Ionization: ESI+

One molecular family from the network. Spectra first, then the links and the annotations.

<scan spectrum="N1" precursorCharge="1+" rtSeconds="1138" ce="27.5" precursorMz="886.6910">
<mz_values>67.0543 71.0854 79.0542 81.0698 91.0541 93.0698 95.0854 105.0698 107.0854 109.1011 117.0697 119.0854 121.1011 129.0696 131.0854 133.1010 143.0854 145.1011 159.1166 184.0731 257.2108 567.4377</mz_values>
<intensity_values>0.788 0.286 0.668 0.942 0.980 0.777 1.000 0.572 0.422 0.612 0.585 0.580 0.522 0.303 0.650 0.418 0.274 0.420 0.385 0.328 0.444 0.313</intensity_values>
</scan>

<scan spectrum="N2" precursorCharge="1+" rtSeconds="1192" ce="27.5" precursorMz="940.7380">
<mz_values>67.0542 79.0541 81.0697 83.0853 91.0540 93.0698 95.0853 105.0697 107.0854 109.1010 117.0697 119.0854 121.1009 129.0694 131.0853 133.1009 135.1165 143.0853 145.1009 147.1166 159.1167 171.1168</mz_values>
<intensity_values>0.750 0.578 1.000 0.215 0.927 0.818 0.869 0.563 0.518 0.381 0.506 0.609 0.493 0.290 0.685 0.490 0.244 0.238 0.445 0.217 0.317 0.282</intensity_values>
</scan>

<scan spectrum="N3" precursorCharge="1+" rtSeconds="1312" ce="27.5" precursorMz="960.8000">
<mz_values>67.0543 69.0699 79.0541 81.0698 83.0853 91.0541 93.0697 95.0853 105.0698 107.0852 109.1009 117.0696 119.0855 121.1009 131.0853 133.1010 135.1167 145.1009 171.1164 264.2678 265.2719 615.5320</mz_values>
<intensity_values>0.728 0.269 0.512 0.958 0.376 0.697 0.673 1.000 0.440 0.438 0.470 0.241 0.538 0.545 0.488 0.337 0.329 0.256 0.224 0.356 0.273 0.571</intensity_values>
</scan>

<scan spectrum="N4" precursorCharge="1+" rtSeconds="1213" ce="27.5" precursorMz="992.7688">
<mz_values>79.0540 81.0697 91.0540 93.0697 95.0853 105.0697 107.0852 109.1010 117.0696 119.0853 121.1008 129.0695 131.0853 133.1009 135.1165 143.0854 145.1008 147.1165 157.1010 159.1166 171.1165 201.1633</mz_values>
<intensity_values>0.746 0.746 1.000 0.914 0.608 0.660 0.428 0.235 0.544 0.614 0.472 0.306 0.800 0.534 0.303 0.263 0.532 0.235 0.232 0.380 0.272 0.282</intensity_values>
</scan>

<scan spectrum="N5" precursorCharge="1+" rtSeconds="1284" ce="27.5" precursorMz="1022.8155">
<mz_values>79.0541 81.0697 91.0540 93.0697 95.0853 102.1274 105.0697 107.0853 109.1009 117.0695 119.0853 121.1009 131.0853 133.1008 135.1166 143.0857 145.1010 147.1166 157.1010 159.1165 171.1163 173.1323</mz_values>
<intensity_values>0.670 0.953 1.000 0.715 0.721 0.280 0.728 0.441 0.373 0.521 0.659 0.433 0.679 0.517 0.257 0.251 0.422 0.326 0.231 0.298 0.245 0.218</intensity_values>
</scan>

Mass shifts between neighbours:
N4 = N2 +C4H4 (52.0308)
N2 = N1 +C4H6 (54.0470)
N3 = N2 +CH8 (20.0620)
N5 = N4 +C2H6 (30.0467)

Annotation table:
N2: Main product ions: 95.0853 C7H11+, 91.0540 C7H7+, 81.0697 C6H9+. Best ion formula, uncertain: C61H98NO6+.
N4: Composition C65H102NO6+; not identified further.
N1: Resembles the [M+NH4]+ spectrum of TG 60:15 (m/z 962.7232); the precursor differs by -C6H4. (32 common, 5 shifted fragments) So [M+NH4]+ of C57H88O6. The formula is firmer than the structure.
N3: Composition C62H106NO6+; not identified further. Class: Glycerolipids.
N5: Composition C67H108NO6+; not identified further. Class: Glycerolipids.
